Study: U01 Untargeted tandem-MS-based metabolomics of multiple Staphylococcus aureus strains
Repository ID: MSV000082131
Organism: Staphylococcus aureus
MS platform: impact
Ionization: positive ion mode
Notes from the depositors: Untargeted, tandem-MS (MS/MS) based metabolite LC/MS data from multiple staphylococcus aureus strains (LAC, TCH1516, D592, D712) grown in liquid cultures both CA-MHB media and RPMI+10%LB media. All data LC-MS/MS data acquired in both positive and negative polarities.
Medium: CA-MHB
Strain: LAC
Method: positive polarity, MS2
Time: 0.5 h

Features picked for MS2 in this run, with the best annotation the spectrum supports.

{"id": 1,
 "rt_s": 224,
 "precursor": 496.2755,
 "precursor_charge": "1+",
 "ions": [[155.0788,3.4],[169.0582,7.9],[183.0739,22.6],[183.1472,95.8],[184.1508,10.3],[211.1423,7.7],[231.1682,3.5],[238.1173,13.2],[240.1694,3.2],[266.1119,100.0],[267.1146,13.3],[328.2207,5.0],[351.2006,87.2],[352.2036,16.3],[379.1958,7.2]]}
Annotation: Likely formula C23H37N5O7 ([M+H]+, ion C23H38N5O7+). Estimated probability 0.99.
Chance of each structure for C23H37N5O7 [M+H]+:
  CCC(C)C(NC(=O)C1CCCN1C(=O)CNC(=O)C1CCC(=O)N1)C(=O)NC(C(=O)O)C(C)C (in silico), p=15%
  CC(C)CC(NC(=O)C1CCCN1C(=O)CNC(=O)C1CCC(=O)N1)C(=O)NC(C(=O)O)C(C)C (in silico), p=4%
  none of these, p=81%
Annotated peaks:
  183.1472 C10H19N2O+
  211.1423 C11H19N2O2+
  238.1173 C11H16N3O3+
  266.1119 C12H16N3O4+
  328.2207 C16H30N3O4+
  351.2006 C17H27N4O4+
  379.1958 C18H27N4O5+

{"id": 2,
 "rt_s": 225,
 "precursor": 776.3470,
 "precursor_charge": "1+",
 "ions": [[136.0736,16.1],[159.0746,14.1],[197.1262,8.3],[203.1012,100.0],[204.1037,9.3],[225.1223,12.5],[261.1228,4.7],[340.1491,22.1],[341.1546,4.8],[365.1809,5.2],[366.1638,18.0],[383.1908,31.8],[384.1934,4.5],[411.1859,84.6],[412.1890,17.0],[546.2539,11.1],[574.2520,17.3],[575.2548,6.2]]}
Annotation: Likely formula C35H49N7O13 ([M+H]+, ion C35H50N7O13+). Likely class: Polypeptides. Estimated probability 0.94.
Chance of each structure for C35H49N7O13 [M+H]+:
  CC(C)CC(NC(=O)C1CCC(=O)N1)C(=O)NC(CC(=O)O)C(=O)NC(C)C(=O)NC(Cc1ccc(O)cc1)C(=O)N1CCCC1C(=O)NC(CO)C(=O)O (in silico), p=10%
  none of these, p=90%
Annotated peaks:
  225.1223 C11H17N2O3+
  261.1228 C14H17N2O3+

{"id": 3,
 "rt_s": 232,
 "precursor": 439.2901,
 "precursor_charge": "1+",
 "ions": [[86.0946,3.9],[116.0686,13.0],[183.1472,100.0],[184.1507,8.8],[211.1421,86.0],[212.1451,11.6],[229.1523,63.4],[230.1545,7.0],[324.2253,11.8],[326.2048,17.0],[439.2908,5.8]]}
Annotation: Likely formula C22H38N4O5 ([M+H]+, ion C22H39N4O5+). Likely class: Polypeptides. Estimated probability 0.96.
Chance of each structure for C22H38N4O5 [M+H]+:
  CC(C)CC(N)C(=O)N1CCCC1C(=O)NC(CC(C)C)C(=O)N1CCCC1C(=O)O (in silico), p=7%
  CCC(C)C(N)C(=O)N1CCCC1C(=O)NC(CC(C)C)C(=O)N1CCCC1C(=O)O (in silico), p=4%
  CCC(C)C(NC(=O)C1CCCN1C(=O)C(N)CC(C)C)C(=O)N1CCCC1C(=O)O (in silico), p=3%
  none of these, p=86%
Annotated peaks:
  183.1472 C10H19N2O+
  211.1421 C11H19N2O2+
  229.1523 C11H21N2O3+
  324.2253 C17H30N3O3+
  326.2048 C16H28N3O4+
  439.2908 precursor

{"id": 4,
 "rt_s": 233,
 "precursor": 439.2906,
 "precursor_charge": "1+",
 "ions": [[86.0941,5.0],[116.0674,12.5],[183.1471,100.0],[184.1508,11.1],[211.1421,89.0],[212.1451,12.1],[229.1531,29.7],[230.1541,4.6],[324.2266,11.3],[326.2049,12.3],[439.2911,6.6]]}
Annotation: Likely formula C22H38N4O5 ([M+H]+, ion C22H39N4O5+). Likely class: Polypeptides. Estimated probability 0.97.
Chance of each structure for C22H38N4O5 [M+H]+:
  CC(C)CC(N)C(=O)N1CCCC1C(=O)NC(CC(C)C)C(=O)N1CCCC1C(=O)O (in silico), p=7%
  CCC(C)C(N)C(=O)N1CCCC1C(=O)NC(CC(C)C)C(=O)N1CCCC1C(=O)O (in silico), p=4%
  CCC(C)C(NC(=O)C1CCCN1C(=O)C(N)CC(C)C)C(=O)N1CCCC1C(=O)O (in silico), p=3%
  none of these, p=86%
Annotated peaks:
  183.1471 C10H19N2O+
  211.1421 C11H19N2O2+
  229.1531 C11H21N2O3+
  324.2266 C17H30N3O3+
  326.2049 C16H28N3O4+
  439.2911 precursor

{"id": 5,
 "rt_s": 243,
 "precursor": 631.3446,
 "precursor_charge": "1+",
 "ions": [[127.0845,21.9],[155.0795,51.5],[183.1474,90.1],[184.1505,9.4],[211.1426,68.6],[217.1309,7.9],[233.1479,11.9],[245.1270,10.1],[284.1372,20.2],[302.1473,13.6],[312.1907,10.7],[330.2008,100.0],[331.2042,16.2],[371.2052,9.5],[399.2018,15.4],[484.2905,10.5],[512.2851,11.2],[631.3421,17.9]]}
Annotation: Likely formula C31H46N6O8 ([M+H]+, ion C31H47N6O8+). Likely class: Polypeptides. Estimated probability 0.96.
Annotated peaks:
  183.1474 C10H19N2O+
  211.1426 C11H19N2O2+
  245.1270 C14H17N2O2+
  284.1372 C16H18N3O2+
  302.1473 C16H20N3O3+
  312.1907 C15H26N3O4+
  330.2008 C15H28N3O5+
  512.2851 C27H38N5O5+
  631.3421 precursor

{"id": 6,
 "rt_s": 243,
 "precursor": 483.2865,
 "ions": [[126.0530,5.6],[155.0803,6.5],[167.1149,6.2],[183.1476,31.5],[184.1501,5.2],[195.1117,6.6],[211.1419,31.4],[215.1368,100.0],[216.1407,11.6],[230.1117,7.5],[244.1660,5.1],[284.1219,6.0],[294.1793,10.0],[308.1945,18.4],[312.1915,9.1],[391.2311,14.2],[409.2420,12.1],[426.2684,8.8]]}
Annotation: No confident match or formula.

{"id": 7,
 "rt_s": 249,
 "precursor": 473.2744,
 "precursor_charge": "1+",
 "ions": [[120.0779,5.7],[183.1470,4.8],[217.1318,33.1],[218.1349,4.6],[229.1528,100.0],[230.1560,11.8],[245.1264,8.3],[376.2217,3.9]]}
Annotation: Likely formula C25H36N4O5 ([M+H]+, ion C25H37N4O5+). Likely class: Polypeptides. Estimated probability 1.00.
Chance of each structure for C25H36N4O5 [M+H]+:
  CCC(C)C(NC(=O)C1CCCN1C(=O)C(Cc1ccccc1)NC(=O)C1CCCN1)C(=O)O (in silico), p=19%
  CC(C)CC(NC(=O)C1CCCN1C(=O)C(Cc1ccccc1)NC(=O)C1CCCN1)C(=O)O (in silico), p=3%
  none of these, p=78%
Annotated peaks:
  183.1470 C10H19N2O+
  217.1318 C13H17N2O+
  229.1528 C11H21N2O3+
  245.1264 C14H17N2O2+

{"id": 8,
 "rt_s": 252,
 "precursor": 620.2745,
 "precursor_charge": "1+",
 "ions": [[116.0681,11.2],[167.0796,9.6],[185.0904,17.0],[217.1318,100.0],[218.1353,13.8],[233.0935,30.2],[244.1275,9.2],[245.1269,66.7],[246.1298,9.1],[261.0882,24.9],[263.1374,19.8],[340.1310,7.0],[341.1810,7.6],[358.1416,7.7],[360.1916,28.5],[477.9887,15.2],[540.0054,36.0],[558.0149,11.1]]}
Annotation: Likely formula C29H41N5O8S ([M+H]+, ion C29H42N5O8S+). Estimated probability 0.99.
Chance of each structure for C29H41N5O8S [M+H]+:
  CSCCC(NC(=O)C(N)CCC(=O)O)C(=O)N1CCCC1C(=O)NC(Cc1ccccc1)C(=O)N1CCCC1C(=O)O (in silico), p=23%
  none of these, p=77%
Annotated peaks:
  185.0904 C8H13N2O3+
  217.1318 C13H17N2O+
  244.1275 C10H18N3O4+
  245.1269 C14H17N2O2+
  263.1374 C14H19N2O3+
  358.1416 C15H24N3O5S+

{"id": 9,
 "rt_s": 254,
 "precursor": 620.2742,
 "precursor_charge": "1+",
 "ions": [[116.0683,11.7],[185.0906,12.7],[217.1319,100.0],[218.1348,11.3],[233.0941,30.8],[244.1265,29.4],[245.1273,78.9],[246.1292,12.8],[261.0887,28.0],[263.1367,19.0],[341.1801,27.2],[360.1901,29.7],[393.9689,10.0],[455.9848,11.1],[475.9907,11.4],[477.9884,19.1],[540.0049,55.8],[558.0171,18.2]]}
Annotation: Likely formula C29H41N5O8S ([M+H]+, ion C29H42N5O8S+). Likely class: Polypeptides. Estimated probability 0.97.
Chance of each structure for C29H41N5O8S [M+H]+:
  CSCCC(NC(=O)C(N)CCC(=O)O)C(=O)N1CCCC1C(=O)NC(Cc1ccccc1)C(=O)N1CCCC1C(=O)O (in silico), p=23%
  none of these, p=77%
Annotated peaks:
  185.0906 C8H13N2O3+
  217.1319 C13H17N2O+
  245.1273 C14H17N2O2+
  263.1367 C14H19N2O3+

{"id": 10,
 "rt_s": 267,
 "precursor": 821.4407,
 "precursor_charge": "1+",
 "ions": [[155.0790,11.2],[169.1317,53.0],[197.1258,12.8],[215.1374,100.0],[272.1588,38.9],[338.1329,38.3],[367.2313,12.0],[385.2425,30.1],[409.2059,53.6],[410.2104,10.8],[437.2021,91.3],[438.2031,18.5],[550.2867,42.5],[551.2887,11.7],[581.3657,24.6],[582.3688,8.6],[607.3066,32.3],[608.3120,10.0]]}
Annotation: Likely formula C38H60N8O12 ([M+H]+, ion C38H61N8O12+). Likely class: Polypeptides. Estimated probability 0.93.
Chance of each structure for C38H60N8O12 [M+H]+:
  CC(C)CC(NC(=O)C(NC(=O)C1CCCN1C(=O)C(CCC(=O)O)NC(=O)C1CCC(=O)N1)C(C)C)C(=O)NCC(=O)N1CCCC1C(=O)NC(C(=O)O)C(C)C (in silico), p=20%
  none of these, p=80%
Annotated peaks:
  169.1317 C9H17N2O+
  215.1374 C10H19N2O3+

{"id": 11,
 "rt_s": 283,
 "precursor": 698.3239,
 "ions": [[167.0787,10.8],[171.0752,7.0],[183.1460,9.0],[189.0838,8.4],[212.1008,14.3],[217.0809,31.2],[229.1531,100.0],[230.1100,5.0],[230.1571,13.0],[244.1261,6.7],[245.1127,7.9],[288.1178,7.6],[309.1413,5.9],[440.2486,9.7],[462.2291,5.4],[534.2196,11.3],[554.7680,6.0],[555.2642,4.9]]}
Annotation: Unassigned.

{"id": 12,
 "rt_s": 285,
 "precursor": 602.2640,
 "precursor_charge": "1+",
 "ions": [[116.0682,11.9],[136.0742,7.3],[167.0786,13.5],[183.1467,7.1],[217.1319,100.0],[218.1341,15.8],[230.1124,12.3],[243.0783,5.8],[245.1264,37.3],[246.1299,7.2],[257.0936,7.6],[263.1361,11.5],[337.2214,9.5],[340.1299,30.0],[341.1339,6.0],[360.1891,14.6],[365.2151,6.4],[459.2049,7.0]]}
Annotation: Likely formula C29H39N5O7S ([M+H]+, ion C29H40N5O7S+). Estimated probability 0.95.
Chance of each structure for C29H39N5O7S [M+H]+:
  CSCCC(NC(=O)C1CCC(=O)N1)C(=O)N1CCCC1C(=O)NC(Cc1ccccc1)C(=O)N1CCCC1C(=O)O (in silico), p=22%
  none of these, p=78%
Annotated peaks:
  136.0742 C8H10NO+
  217.1319 C13H17N2O+
  230.1124 C9H16N3O4+
  245.1264 C14H17N2O2+

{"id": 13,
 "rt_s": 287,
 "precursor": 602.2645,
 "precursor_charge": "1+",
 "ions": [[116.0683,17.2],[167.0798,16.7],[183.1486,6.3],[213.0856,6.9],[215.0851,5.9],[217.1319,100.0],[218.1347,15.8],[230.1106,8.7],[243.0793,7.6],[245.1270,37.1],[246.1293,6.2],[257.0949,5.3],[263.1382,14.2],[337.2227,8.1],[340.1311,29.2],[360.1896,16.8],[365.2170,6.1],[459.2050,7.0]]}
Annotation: Likely formula C29H39N5O7S ([M+H]+, ion C29H40N5O7S+). Estimated probability 0.95.
Chance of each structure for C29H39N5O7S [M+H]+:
  CSCCC(NC(=O)C1CCC(=O)N1)C(=O)N1CCCC1C(=O)NC(Cc1ccccc1)C(=O)N1CCCC1C(=O)O (in silico), p=22%
  none of these, p=78%
Annotated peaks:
  167.0798 C8H11N2O2+
  183.1486 C10H19N2O+
  213.0856 C9H13N2O4+
  217.1319 C13H17N2O+
  245.1270 C14H17N2O2+
  263.1382 C14H19N2O3+
  340.1311 C15H22N3O4S+

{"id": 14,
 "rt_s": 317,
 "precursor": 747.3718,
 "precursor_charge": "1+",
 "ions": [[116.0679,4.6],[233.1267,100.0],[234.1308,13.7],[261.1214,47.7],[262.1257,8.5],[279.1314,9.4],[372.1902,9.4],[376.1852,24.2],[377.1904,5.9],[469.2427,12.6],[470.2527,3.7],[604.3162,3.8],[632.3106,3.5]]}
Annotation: Likely formula C39H50N6O9 ([M+H]+, ion C39H51N6O9+). Likely class: Polypeptides. Estimated probability 0.96.
Annotated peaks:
  233.1267 C13H17N2O2+
  261.1214 C14H17N2O3+
  372.1902 C20H26N3O4+
  376.1852 C19H26N3O5+

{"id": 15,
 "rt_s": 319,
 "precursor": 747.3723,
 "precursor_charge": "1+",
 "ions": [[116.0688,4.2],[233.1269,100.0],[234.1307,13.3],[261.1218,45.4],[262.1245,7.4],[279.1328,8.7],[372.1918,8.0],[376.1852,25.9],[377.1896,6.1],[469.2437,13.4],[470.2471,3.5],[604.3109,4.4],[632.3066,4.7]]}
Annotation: Likely formula C39H50N6O9 ([M+H]+, ion C39H51N6O9+). Likely class: Polypeptides. Estimated probability 0.96.
Annotated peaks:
  233.1269 C13H17N2O2+
  261.1218 C14H17N2O3+
  376.1852 C19H26N3O5+
  632.3066 C34H42N5O7+

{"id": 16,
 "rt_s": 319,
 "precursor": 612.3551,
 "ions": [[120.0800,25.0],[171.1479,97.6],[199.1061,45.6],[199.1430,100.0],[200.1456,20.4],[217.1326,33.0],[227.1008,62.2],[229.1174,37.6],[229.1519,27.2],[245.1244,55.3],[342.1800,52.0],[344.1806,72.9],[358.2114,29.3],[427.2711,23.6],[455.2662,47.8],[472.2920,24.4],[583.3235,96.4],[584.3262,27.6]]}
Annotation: Unknown.

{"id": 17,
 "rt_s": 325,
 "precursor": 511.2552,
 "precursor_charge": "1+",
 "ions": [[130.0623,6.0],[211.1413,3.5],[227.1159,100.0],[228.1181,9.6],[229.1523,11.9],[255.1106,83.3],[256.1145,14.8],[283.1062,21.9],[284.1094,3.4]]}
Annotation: Likely formula C27H34N4O6 ([M+H]+, ion C27H35N4O6+). Estimated probability 0.95.
Annotated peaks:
  227.1159 C14H15N2O+
  229.1523 C11H21N2O3+
  255.1106 C15H15N2O2+
  283.1062 C16H15N2O3+

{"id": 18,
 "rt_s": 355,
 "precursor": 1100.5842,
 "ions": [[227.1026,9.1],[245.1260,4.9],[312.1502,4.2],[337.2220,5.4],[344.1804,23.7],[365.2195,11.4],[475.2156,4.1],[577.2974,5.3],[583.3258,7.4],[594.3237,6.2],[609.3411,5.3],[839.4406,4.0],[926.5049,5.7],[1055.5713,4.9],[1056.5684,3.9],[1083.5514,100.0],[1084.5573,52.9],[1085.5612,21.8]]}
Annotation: No confident match or formula.

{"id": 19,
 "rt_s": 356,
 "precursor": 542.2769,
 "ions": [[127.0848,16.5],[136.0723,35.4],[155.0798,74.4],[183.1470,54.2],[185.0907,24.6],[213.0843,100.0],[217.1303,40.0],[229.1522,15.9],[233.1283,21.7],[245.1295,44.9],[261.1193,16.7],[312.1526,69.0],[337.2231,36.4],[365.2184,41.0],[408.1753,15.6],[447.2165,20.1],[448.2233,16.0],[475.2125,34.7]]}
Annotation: No confident match or formula.

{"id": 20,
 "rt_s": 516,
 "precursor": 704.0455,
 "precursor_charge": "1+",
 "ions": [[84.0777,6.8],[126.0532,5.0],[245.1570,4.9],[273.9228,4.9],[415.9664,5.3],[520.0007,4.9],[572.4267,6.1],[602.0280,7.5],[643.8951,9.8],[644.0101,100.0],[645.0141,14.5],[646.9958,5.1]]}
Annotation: Level 4: C18H20F3N3O23 | [M+H]+.
Annotated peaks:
  646.9958 C15H14F3N2O23+ loss of C3H7N
